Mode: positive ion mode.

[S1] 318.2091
TOP [>60%] | 81.0700 [C6H9+], 93.0698 [C7H9+], 95.0855 [C7H11+], 135.1166 [C10H15+ loss of C6H17NO3S], 163.1481 [C12H19+ loss of C4H13NO3S], 187.1482 [C14H19+ loss of C2H13NO3S], 203.0699
HIGH [25-60%] | 107.0856 [C8H11+], 119.0855 [C9H11+ loss of C7H21NO3S], 121.1011 [C9H13+ loss of C7H19NO3S], 130.0501, 145.1012 [C11H13+ loss of C5H19NO3S], 205.1588 [C14H21O+ loss of C2H11NO2S], 223.1692 [C14H23O2+ loss of C2H9NOS]
Identity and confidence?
Composition C16H32NO3S+; not identified further. Confidence 0.91. RT 3.9 min.

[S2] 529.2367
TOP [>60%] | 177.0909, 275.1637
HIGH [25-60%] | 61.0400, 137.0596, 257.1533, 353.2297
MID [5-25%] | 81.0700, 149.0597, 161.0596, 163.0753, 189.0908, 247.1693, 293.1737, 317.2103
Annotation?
Unknown. RT 4.1 min.

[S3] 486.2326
TOP [>60%] | 177.0909 [C11H13O2+], 275.1636 [C17H23O3+]
HIGH [25-60%] | 137.0596 [C8H9O2+], 257.1533 [C17H21O2+]
MID [5-25%] | 85.0285 [C4H5O2+], 141.0181 [C6H5O4+], 149.0597 [C9H9O2+], 161.0596 [C10H9O2+], 163.0753 [C10H11O2+], 178.0944, 189.0908 [C12H13O2+], 247.1690 [C16H23O2+], 276.1675, 293.1744 [C17H25O4+ loss of C6H11NO6]
What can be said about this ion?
C23H36NO10+; most likely C23H32O10 as [M+NH4]+. No structure assigned. Confidence 0.98. RT 4.1 min.

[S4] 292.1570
TOP [>60%] | 135.1167 [C10H15+ loss of C3H11NO4S], 153.1273 [C10H17O+ loss of C3H9NO3S]
HIGH [25-60%] | 69.0701 [C5H9+], 122.0269 [C3H8NO2S+ loss of C10H18O2], 275.1307 [C13H23O4S+ loss of NH3]
MID [5-25%] | 81.0699 [C6H9+], 93.0699 [C7H9+ loss of C6H17NO4S], 95.0855 [C7H11+ loss of C6H15NO4S], 97.0647 [C6H9O+ loss of C7H17NO3S], 107.0855 [C8H11+ loss of C5H15NO4S], 111.1167 [C8H15+ loss of C5H11NO4S], 130.0498 [C5H8NO3+ loss of C8H18OS], 143.0888 [C8H15S+ loss of C5H11NO4], 171.1378 [C10H19O2+ loss of C3H7NO2S]
What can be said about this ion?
C13H26NO4S+; most likely C13H25NO4S as [M+H]+. No structure assigned. Class: Carboxylic acids and derivatives. Confidence 0.99. RT 3.9 min.
Candidates for C13H25NO4S [M+H]+, with the chance of each: CCCCCCCC(CC(=O)O)SCC(N)C(=O)O (in silico): 0.17; not listed: 0.83

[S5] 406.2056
TOP [>60%] | 135.1167 [C10H15+], 195.1377 [C12H19O2+], 363.1592
HIGH [25-60%] | 153.1273 [C10H17O+], 177.1273 [C12H17O+], 238.0750, 364.1613
MID [5-25%] | 93.0698 [C7H9+], 95.0853 [C7H11+], 133.1011 [C10H13+], 149.1325 [C11H17+], 213.1479 [C12H21O3+ loss of C6H11NO6], 256.0850, 381.1708
Best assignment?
Composition C18H32NO9+; not identified further. Confidence 1.00. RT 4.1 min.

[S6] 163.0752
TOP [>60%] | 163.0753 [precursor]
MID [5-25%] | 55.0183 [C3H3O+ loss of C7H8O], 79.0544 [C6H7+ loss of C4H4O2], 83.0128 [C4H3O2+ loss of C6H8], 91.0542 [C7H7+ loss of C3H4O2], 93.0698 [C7H9+ loss of C3H2O2], 98.0237, 105.0334 [C7H5O+ loss of C3H6O], 107.0491 [C7H7O+ loss of C3H4O], 107.0855 [C8H11+ loss of C2O2], 117.0698 [C9H9+ loss of CH2O2], 134.0361 [C8H6O2+•], 135.0803 [C9H11O+ loss of CO], 141.0251
Which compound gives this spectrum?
Precursor ion composition C10H11O2+; no structure assigned. RT 4.0 min.

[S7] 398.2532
TOP [>60%] | 85.0285 [C4H5O2+], 398.2537 [precursor]
HIGH [25-60%] | 59.0496 [C3H7O+], 60.0812 [C3H10N+], 131.0703 [C6H11O3+], 173.1324 [C13H17+]
MID [5-25%] | 81.0700 [C6H9+], 95.0855 [C7H11+], 107.0855 [C8H11+], 131.0852 [C10H11+], 135.0804 [C9H11O+], 149.1325 [C11H17+], 201.1271 [C14H17O+ loss of C7H19NO5], 219.1380 [C14H19O2+ loss of C7H17NO4]
Annotation?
CAR 14:3;O2, C21H35NO6, [M+H]+; acylcarnitine by its class-specific fragments. RT 3.9 min.

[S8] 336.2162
TOP [>60%] | 85.0284 [C4H5O2+]
HIGH [25-60%] | 336.2165 [precursor]
MID [5-25%] | 60.0812 [C3H10N+], 105.0698 [C8H9+], 147.1167 [C11H15+ loss of C8H15NO4], 157.0495 [C7H9O4+ loss of C12H21N], 175.1117 [C12H15O+ loss of C7H15NO3], 277.1429 [C16H21O4+ loss of C3H9N]
LOW [<5%] | 81.0700, 91.0542 [C7H7+], 119.0854 [C9H11+], 133.1010 [C10H13+], 144.1018
Best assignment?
Composition C19H30NO4+; not identified further. Class: Fatty Acyls. Confidence 1.00. RT 4.0 min.

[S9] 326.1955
TOP [>60%] | 85.0285 [C4H5O2+], 183.1015 [C10H15O3+ loss of C7H13NO2]
HIGH [25-60%] | 326.1958 [precursor]
MID [5-25%] | 165.0910 [C10H13O2+ loss of C7H15NO3], 267.1223 [C14H19O5+ loss of C3H9N]
LOW [<5%] | 60.0812 [C3H10N+], 144.1019, 184.1047
What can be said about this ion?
Level 3: CAR 10:3;O | C17H27NO5 | [M+H]+. RT 4.0 min.

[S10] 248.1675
TOP [>60%] | 135.1167 [C10H15+ loss of C2H11NO2S], 153.1273 [C10H17O+ loss of C2H9NOS], 231.1412 [C12H23O2S+ loss of NH3]
HIGH [25-60%] | 61.0110 [C2H5S+ loss of C10H21NO2], 69.0701 [C5H9+ loss of C7H17NO2S]
MID [5-25%] | 81.0699 [C6H9+ loss of C6H17NO2S], 83.0856 [C6H11+ loss of C6H15NO2S], 93.0699 [C7H9+ loss of C5H17NO2S], 95.0854 [C7H11+ loss of C5H15NO2S], 97.0648 [C6H9O+ loss of C6H17NOS], 107.0855 [C8H11+ loss of C4H15NO2S], 111.1167 [C8H15+ loss of C4H11NO2S], 143.0888 [C8H15S+ loss of C4H11NO2], 171.1378 [C10H19O2+ loss of C2H7NS]
Which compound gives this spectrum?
Composition C12H26NO2S+; not identified further. Confidence 0.98. RT 4.1 min.

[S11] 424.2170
TOP [>60%] | 213.1482 [C12H21O3+], 231.1588 [C12H23O4+ loss of C6H11NO6]
HIGH [25-60%] | 149.1325 [C11H17+]
MID [5-25%] | 61.0400, 81.0696 [C6H9+], 83.0857 [C6H11+], 95.0855 [C7H11+], 109.1010 [C8H13+], 165.0909 [C10H13O2+], 167.1431 [C11H19O+], 195.1380 [C12H19O2+], 214.1526, 249.1467, 315.1675 [C15H25NO6+•]
Identity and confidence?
C18H34NO10+; most likely C18H30O10 as [M+NH4]+. No structure assigned. Confidence 0.98. RT 4.0 min.

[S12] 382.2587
TOP [>60%] | 85.0285 [C4H5O2+], 382.2591 [precursor]
MID [5-25%] | 60.0812 [C3H10N+], 79.0544 [C6H7+], 81.0700 [C6H9+], 93.0699 [C7H9+], 95.0855 [C7H11+], 119.0854 [C9H11+], 133.1011 [C10H13+], 144.1018 [C7H14NO2+], 145.1012 [C11H13+], 161.1324 [C12H17+], 185.1325 [C14H17+ loss of C7H19NO5], 239.1636 [C14H23O3+ loss of C7H13NO2]
Annotation?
acylcarnitine; CAR 14:3;O; C21H35NO5; [M+H]+. RT 3.9 min.

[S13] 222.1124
TOP [>60%] | 147.0804 [C10H11O+ loss of C2H5NO2]
HIGH [25-60%] | 91.0542 [C7H7+ loss of C5H9NO3], 119.0855 [C9H11+ loss of C3H5NO3]
MID [5-25%] | 79.0543 [C6H7+ loss of C6H9NO3], 93.0698 [C7H9+ loss of C5H7NO3], 95.0854 [C7H11+ loss of C5H5NO3], 105.0335 [C7H5O+ loss of C5H11NO2], 105.0698 [C8H9+ loss of C4H7NO3], 107.0854 [C8H11+ loss of C4H5NO3], 121.1013 [C9H13+ loss of C3H3NO3], 157.1225, 161.1325, 181.0717, 194.0924
Identity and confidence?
Composition C12H16NO3+; not identified further. Class: Carboxylic acids and derivatives. Confidence 1.00. RT 3.9 min.

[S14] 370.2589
TOP [>60%] | 84.0808 [C5H10N+], 85.0284 [C4H5O2+], 130.0863 [C6H12NO2+], 370.2568 [precursor]
HIGH [25-60%] | 81.0701 [C6H9+], 93.0699 [C7H9+], 95.0857 [C7H11+], 107.0855 [C8H11+], 121.1011 [C9H13+], 133.1010 [C10H13+], 149.1325 [C11H17+]
MID [5-25%] | 60.0812 [C3H10N+], 173.1328 [C13H17+ loss of C7H19NO5], 309.2533
Identity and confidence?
Fragments are those of a acylcarnitine. Mass fits CAR 13:2;O, C20H35NO5, as [M+H]+. RT 3.9 min.

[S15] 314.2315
TOP [>60%] | 85.0284 [C4H5O2+]
HIGH [25-60%] | 314.2316 [precursor]
MID [5-25%] | 60.0812 [C3H10N+], 135.1167 [C10H15+ loss of C7H17NO4], 255.1587 [C14H23O4+ loss of C3H9N]
LOW [<5%] | 153.1273 [C10H17O+ loss of C7H15NO3]
Best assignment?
[M]+ of CAR 10:1, C17H32NO4; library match, given at the level the spectrum supports. RT 4.1 min.

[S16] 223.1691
TOP [>60%] | 93.0699 [C7H9+ loss of C7H14O2], 95.0855 [C7H11+ loss of C7H12O2], 107.0855 [C8H11+ loss of C6H12O2], 121.1011 [C9H13+ loss of C5H10O2], 163.1482 [C12H19+ loss of C2H4O2]
HIGH [25-60%] | 67.0545 [C5H7+ loss of C9H16O2], 79.0543 [C6H7+ loss of C8H16O2], 81.0700 [C6H9+ loss of C8H14O2], 109.1010 [C8H13+ loss of C6H10O2], 131.0857, 149.0963 [C10H13O+ loss of C4H10O], 178.0979, 187.1480 [C14H19+ loss of 2 H2O], 205.1588 [C14H21O+ loss of H2O]
Which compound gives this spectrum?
Composition C14H23O2+; not identified further. Confidence 1.00. RT 4.0 min.

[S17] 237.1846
TOP [>60%] | 95.0855 [C7H11+ loss of C8H14O2], 109.1012 [C8H13+ loss of C7H12O2]
HIGH [25-60%] | 81.0700 [C6H9+ loss of C9H16O2], 121.1011 [C9H13+ loss of C6H12O2], 237.1848 [precursor]
MID [5-25%] | 67.0545 [C5H7+ loss of C10H18O2], 93.0699 [C7H9+ loss of C8H16O2], 107.0855 [C8H11+ loss of C7H14O2], 123.1167 [C9H15+ loss of C6H10O2], 135.0803 [C9H11O+ loss of C6H14O], 135.1168 [C10H15+ loss of C5H10O2], 137.1325 [C10H17+ loss of C5H8O2], 177.1637 [C13H21+ loss of C2H4O2], 181.0859
Best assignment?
Composition C15H25O2+; not identified further. Confidence 1.00. RT 4.0 min.

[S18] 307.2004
TOP [>60%] | 182.1174 [C10H16NO2+ loss of C7H11NO]
HIGH [25-60%] | 122.0963 [C8H12N+ loss of C9H15NO3]
MID [5-25%] | 126.0912 [C7H12NO+ loss of C10H15NO2], 164.1069 [C10H14NO+ loss of C7H13NO2], 247.1801 [C15H23N2O+ loss of C2H4O2], 307.2007 [precursor]
LOW [<5%] | 83.0856 [C6H11+], 183.1209
Which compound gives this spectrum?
Tentative composition C17H27N2O3+. Confidence 0.51. RT 4.1 min.

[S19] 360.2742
TOP [>60%] | 85.0285 [C4H5O2+]
HIGH [25-60%] | 360.2746 [precursor]
MID [5-25%] | 60.0812 [C3H10N+], 61.0401, 81.0700 [C6H9+], 93.0700 [C7H9+], 95.0855 [C7H11+], 121.1012 [C9H13+], 122.0271, 153.1274 [C10H17O+], 164.0376, 208.0604, 217.1220, 283.1894 [C16H27O4+ loss of C3H11NO]
What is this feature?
Lipid: CAR 12:0;O (C19H37NO5, [M+H]+). RT 4.0 min.

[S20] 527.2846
TOP [>60%] | 333.2419 [C21H33O3+ loss of C6H10O7]
HIGH [25-60%] | 141.0182 [C6H5O4+]
MID [5-25%] | 81.0699 [C6H9+], 95.0854 [C7H11+], 102.0913, 149.1324 [C11H17+], 251.1621, 255.2112 [C19H27+], 279.2098 [C21H27+], 297.2204 [C21H29O+], 315.2313 [C21H31O2+], 334.2451, 350.2332, 351.2536 [C21H35O4+ loss of C6H8O6]
Identity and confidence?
C27H43O10+; most likely C27H42O10 as [M+H]+. No structure assigned. Class: Steroids and steroid derivatives. Confidence 0.94. RT 4.0 min.
Candidates for C27H42O10 [M+H]+, with the chance of each: CC12CC(=O)C3C(CCC4CC(OC5OC(C(=O)O)C(O)C(O)C5O)CCC43C)C1CCC2C(O)CO: 0.08; CC12CCC(O)CC1CCC1C2CCC2(C)C1CCC2(O)C(=O)COC1OC(C(=O)O)C(O)C(O)C1O: 0.04; not listed: 0.88

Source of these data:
Organism or sample type: Homo sapiens
MS platform: Q Exactive
Study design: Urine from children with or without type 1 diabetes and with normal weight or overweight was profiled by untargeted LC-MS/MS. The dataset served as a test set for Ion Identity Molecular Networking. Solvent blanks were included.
Sample: clinical group: type 1 diabetes, overweight; method: C18 RP-UHPLC, positive mode, Q Exactive; material: urine
Dataset: IIN - Seed Urine Data
Keywords: Urine, Diabetes, Human
